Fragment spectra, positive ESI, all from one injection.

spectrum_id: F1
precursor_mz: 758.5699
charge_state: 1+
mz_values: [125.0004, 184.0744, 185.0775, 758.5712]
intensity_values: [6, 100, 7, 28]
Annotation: PC 34:2, C42H80NO8P, [M+H]+; phosphatidylcholine by its class-specific fragments. RT = 542 s.
Peaks:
- 125.0004: C2H6O4P+
- 184.0744: C5H15NO4P+
- 758.5712: precursor

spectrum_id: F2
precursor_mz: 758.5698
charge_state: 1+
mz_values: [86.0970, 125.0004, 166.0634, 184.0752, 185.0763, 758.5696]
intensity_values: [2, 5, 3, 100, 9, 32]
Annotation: phosphatidylcholine; PC 34:2; C42H80NO8P; [M+H]+. RT = 543 s.
Peaks:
- 125.0004: C2H6O4P+
- 184.0752: C5H15NO4P+
- 758.5696: precursor

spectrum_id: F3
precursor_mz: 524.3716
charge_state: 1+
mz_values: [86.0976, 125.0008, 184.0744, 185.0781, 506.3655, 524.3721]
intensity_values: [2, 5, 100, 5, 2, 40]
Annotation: Ion formula C26H55NO7P+; adduct and structure open. Class: Glycerophospholipids. RT = 543 s.
Peaks:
- 125.0008: C2H6O4P+
- 184.0744: C5H15NO4P+

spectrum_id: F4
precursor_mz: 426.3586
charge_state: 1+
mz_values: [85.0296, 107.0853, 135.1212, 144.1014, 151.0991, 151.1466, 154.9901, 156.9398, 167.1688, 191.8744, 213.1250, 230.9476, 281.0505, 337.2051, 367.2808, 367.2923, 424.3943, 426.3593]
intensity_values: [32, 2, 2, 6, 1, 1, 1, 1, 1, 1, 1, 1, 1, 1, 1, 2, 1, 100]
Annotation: Ion formula C25H48NO4+; adduct and structure open. Class: Fatty Acyls. RT = 545 s.
Peaks:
- 85.0296: C4H5O2+
- 426.3593: precursor

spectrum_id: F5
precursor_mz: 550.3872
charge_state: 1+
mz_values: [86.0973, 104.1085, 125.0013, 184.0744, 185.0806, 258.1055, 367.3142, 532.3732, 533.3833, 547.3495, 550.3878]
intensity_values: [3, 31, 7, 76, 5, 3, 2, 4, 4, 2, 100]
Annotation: lysophosphatidylcholine; LPC 20:1; C28H56NO7P; [M+H]+. Double-bond position and branching are not determined. RT = 560 s.
Peaks:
- 104.1085: C5H14NO+
- 125.0013: C2H6O4P+
- 184.0744: C5H15NO4P+
- 550.3878: precursor

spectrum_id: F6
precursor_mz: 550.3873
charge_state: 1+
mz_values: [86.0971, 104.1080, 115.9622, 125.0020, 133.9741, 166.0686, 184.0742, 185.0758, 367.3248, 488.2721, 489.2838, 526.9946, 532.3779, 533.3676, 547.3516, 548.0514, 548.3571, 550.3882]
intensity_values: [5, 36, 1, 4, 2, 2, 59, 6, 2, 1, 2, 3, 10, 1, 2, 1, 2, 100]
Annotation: LPC 20:1, C28H56NO7P, [M+H]+; lysophosphatidylcholine by its class-specific fragments. The chain is known only by its carbons and double bonds. RT = 561 s.
Peaks:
- 86.0971: C5H12N+
- 104.1080: C5H14NO+
- 184.0742: C5H15NO4P+
- 532.3779: C28H55NO6P+ (loss of H2O)
- 550.3882: precursor

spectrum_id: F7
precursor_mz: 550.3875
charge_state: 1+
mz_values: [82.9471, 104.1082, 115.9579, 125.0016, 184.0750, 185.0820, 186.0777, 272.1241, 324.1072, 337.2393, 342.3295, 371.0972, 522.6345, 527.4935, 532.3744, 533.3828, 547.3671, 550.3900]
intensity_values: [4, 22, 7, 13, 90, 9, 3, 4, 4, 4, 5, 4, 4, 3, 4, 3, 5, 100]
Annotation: lysophosphatidylcholine; LPC 20:1; C28H56NO7P; [M+H]+. Double-bond position and branching are not determined. RT = 562 s.
Peaks:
- 104.1082: C5H14NO+
- 125.0016: C2H6O4P+
- 184.0750: C5H15NO4P+
- 185.0820: C9H13O4+
- 550.3900: precursor

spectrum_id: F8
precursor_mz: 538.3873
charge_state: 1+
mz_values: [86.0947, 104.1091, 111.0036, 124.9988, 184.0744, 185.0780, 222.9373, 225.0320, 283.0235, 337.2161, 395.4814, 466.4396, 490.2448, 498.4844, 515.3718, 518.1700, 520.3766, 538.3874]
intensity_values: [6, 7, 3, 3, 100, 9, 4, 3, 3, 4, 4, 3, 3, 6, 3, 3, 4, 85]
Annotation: Level 3: LPC 19:0 | C27H56NO7P | [M+H]+. RT = 568 s.
Peaks:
- 184.0744: C5H15NO4P+
- 538.3874: precursor

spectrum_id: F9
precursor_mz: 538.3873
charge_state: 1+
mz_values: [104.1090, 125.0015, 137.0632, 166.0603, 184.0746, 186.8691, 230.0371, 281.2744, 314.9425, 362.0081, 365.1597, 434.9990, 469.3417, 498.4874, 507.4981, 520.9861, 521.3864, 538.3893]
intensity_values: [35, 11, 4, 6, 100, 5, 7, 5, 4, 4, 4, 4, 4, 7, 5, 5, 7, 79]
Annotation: lysophosphatidylcholine; LPC 19:0; C27H56NO7P; [M+H]+. Branching and the place of the chain on the backbone are not determined. RT = 569 s.
Peaks:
- 125.0015: C2H6O4P+
- 184.0746: C5H15NO4P+
- 538.3893: precursor

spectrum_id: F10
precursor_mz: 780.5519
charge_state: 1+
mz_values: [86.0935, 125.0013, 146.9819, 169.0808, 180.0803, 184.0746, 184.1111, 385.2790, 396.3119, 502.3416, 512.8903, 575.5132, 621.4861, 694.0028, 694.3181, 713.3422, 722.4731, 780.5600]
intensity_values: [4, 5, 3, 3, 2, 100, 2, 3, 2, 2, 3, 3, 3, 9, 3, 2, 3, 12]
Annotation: Ion formula C42H80NNaO8P+; adduct and structure open. Class: Glycerophospholipids. This ion alone may not settle the call. RT = 571 s

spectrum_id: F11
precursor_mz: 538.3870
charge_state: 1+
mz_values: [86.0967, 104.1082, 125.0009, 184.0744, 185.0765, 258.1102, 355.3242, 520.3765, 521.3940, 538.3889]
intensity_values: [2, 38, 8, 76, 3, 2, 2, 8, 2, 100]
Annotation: lysophosphatidylcholine; LPC 19:0; C27H56NO7P; [M+H]+. Branching and the place of the chain on the backbone are not determined. RT = 574 s.
Peaks:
- 104.1082: C5H14NO+
- 125.0009: C2H6O4P+
- 184.0744: C5H15NO4P+
- 538.3889: precursor

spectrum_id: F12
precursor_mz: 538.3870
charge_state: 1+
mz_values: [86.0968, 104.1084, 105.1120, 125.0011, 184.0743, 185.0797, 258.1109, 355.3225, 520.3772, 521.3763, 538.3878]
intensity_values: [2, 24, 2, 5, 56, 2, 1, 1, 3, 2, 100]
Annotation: lysophosphatidylcholine; LPC 19:0; C27H56NO7P; [M+H]+. RT = 575 s.
Peaks:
- 104.1084: C5H14NO+
- 125.0011: C2H6O4P+
- 184.0743: C5H15NO4P+
- 520.3772: C27H55NO6P+ (loss of H2O)
- 538.3878: precursor

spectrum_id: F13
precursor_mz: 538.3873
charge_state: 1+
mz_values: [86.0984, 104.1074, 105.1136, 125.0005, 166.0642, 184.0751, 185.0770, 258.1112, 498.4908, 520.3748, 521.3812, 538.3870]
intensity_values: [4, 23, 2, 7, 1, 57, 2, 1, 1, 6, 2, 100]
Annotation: lysophosphatidylcholine; LPC 19:0; C27H56NO7P; [M+H]+. RT = 576 s.
Peaks:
- 104.1074: C5H14NO+
- 125.0005: C2H6O4P+
- 184.0751: C5H15NO4P+
- 538.3870: precursor

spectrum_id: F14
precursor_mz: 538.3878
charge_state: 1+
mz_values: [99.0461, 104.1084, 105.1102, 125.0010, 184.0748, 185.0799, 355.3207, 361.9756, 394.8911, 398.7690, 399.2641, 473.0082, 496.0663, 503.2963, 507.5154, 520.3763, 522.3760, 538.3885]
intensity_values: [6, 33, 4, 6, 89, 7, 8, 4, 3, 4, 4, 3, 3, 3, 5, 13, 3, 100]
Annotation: LPC 19:0, C27H56NO7P, [M+H]+; lysophosphatidylcholine by its class-specific fragments. RT = 577 s.
Peaks:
- 104.1084: C5H14NO+
- 125.0010: C2H6O4P+
- 184.0748: C5H15NO4P+
- 538.3885: precursor

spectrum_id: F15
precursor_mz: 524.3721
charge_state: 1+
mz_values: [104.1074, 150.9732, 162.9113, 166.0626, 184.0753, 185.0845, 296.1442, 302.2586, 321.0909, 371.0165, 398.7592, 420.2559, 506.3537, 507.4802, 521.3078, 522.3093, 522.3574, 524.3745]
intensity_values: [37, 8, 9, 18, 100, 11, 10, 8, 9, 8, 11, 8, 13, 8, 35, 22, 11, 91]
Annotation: Fragments are those of a lysophosphatidylcholine. Mass fits LPC 18:0, C26H54NO7P, as [M+H]+. RT = 582 s.
Peaks:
- 104.1074: C5H14NO+
- 184.0753: C5H15NO4P+
- 185.0845: C12H11NO+•
- 524.3745: precursor

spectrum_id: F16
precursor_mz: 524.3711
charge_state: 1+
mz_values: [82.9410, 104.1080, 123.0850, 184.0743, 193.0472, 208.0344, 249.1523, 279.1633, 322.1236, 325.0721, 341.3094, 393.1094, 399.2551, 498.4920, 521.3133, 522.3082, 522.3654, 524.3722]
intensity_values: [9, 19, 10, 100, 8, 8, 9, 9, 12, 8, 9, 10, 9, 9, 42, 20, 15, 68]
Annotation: Level 3: LPC 18:0 | C26H54NO7P | [M+H]+. Branching and the place of the chain on the backbone are not determined. RT = 583 s.
Peaks:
- 104.1080: C5H14NO+
- 184.0743: C5H15NO4P+
- 341.3094: C21H41O3+
- 399.2551: C18H40O7P+

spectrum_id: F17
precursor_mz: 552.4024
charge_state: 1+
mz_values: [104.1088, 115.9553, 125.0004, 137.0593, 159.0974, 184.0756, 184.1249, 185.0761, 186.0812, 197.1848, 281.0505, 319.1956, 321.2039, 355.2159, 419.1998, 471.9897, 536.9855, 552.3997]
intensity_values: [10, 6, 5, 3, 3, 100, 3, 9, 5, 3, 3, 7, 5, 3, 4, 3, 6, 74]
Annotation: Level 3: LPC 20:0 | C28H58NO7P | [M+H]+. Branching and the place of the chain on the backbone are not determined. RT = 591 s.
Peaks:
- 104.1088: C5H14NO+
- 125.0004: C2H6O4P+
- 184.0756: C5H15NO4P+

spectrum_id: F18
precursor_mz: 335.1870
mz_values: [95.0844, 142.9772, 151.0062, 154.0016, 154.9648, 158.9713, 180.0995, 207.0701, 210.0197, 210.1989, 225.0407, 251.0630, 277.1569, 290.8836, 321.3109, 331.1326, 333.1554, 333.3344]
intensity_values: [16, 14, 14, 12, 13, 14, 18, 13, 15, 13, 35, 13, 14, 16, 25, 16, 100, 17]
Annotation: Unassigned. RT = 593 s

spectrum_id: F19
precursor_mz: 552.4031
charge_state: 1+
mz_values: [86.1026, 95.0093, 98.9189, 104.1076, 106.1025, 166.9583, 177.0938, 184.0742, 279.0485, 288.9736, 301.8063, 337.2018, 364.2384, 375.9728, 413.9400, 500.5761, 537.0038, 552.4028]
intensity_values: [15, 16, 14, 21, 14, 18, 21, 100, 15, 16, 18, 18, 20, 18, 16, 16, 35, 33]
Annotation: LPC 20:0, C28H58NO7P, [M+H]+; lysophosphatidylcholine by its class-specific fragments. RT = 596 s.
Peaks:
- 104.1076: C5H14NO+
- 184.0742: C5H15NO4P+
- 552.4028: precursor

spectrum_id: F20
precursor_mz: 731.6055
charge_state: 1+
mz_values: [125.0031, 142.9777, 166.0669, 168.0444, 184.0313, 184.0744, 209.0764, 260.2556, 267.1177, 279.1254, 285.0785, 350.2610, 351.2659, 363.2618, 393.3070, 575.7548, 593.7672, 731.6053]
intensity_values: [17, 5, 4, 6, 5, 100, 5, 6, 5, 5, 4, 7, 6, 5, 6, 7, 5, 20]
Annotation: SM 36:1;O2, C41H83N2O6P, [M+H]+; sphingomyelin by its class-specific fragments. Sum composition; the individual chains are not resolved. RT = 597 s.
Peaks:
- 166.0669: C12H8N+
- 184.0744: C5H15NO4P+
- 351.2659: C20H35N2O3+
- 731.6053: precursor

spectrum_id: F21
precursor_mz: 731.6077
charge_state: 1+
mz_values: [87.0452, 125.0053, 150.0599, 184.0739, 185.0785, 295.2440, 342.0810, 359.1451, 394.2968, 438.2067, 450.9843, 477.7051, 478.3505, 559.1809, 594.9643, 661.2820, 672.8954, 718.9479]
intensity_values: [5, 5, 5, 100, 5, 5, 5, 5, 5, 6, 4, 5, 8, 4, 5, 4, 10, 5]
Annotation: SM 36:1;O2, C41H83N2O6P, [M+H]+; sphingomyelin by its class-specific fragments. RT = 598 s.
Peaks:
- 87.0452: C4H7O2+
- 184.0739: C5H15NO4P+
- 295.2440: C22H31+

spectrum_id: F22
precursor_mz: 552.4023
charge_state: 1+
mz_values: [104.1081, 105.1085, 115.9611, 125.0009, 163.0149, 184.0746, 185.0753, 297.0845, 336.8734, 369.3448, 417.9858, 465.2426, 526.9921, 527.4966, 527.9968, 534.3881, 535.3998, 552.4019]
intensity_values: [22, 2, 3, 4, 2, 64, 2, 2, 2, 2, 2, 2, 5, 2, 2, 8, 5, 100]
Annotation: Fragments are those of a lysophosphatidylcholine. Mass fits LPC 20:0, C28H58NO7P, as [M+H]+. RT = 599 s.
Peaks:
- 104.1081: C5H14NO+
- 125.0009: C2H6O4P+
- 184.0746: C5H15NO4P+
- 552.4019: precursor

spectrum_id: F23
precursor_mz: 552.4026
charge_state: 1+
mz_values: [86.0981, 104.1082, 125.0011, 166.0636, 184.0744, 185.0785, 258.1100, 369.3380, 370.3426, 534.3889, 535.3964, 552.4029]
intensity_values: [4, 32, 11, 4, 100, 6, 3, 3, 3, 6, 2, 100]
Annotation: [M+H]+ of LPC 20:0, C28H58NO7P (rule-based lipid annotation). Branching and the place of the chain on the backbone are not determined. RT = 600 s.
Peaks:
- 86.0981: C5H12N+
- 104.1082: C5H14NO+
- 125.0011: C2H6O4P+
- 184.0744: C5H15NO4P+
- 552.4029: precursor

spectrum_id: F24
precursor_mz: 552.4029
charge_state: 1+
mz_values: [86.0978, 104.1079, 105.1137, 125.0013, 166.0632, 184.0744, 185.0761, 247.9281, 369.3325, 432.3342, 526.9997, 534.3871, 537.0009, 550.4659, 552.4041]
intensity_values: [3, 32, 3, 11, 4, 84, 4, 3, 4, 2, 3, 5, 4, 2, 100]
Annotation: Fragments are those of a lysophosphatidylcholine. Mass fits LPC 20:0, C28H58NO7P, as [M+H]+. RT = 601 s.
Peaks:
- 104.1079: C5H14NO+
- 125.0013: C2H6O4P+
- 166.0632: C5H13NO3P+
- 184.0744: C5H15NO4P+
- 552.4041: precursor

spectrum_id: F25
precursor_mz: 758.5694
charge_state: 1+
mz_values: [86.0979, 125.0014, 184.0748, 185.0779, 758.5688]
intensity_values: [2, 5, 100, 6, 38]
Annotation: Level 3: PC 34:2 | C42H80NO8P | [M+H]+. RT = 607 s.
Peaks:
- 125.0014: C2H6O4P+
- 184.0748: C5H15NO4P+
- 758.5688: precursor

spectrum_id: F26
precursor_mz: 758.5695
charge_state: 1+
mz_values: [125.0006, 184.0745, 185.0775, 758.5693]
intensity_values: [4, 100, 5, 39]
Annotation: phosphatidylcholine; PC 34:2; C42H80NO8P; [M+H]+. RT = 608 s.
Peaks:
- 125.0006: C2H6O4P+
- 184.0745: C5H15NO4P+
- 758.5693: precursor

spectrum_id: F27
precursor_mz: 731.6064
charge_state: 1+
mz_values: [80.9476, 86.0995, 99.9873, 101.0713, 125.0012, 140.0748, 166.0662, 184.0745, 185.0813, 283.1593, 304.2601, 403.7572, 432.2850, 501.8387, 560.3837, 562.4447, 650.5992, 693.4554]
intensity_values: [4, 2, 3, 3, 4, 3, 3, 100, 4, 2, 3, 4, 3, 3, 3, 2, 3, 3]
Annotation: Lipid: SM 36:1;O2 (C41H83N2O6P, [M+H]+). RT = 621 s.
Peaks:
- 125.0012: C2H6O4P+
- 184.0745: C5H15NO4P+

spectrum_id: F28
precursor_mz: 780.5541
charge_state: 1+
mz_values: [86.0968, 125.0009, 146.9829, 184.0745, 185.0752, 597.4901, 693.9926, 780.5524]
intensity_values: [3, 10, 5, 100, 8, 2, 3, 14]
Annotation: C44H79NO8P+; most likely C44H78NO8P as [M+H]+. No structure assigned. Class: Glycerophospholipids. RT = 627 s.
Peaks:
- 125.0009: C2H6O4P+
- 184.0745: C5H15NO4P+
- 780.5524: precursor

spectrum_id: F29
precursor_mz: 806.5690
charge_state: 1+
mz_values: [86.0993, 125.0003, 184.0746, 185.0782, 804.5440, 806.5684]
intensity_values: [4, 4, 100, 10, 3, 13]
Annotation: Fragments are those of a phosphatidylcholine. Mass fits PC 38:6, C46H80NO8P, as [M+H]+. RT = 630 s.
Peaks:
- 125.0003: C2H6O4P+
- 184.0746: C5H15NO4P+
- 806.5684: precursor

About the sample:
Source: Mus musculus
Mass spectrometer: maXis 4G
Sample: dose: 10x dilution; extract: methanol; setting: germ-free; material: peripheral blood plasma
Project: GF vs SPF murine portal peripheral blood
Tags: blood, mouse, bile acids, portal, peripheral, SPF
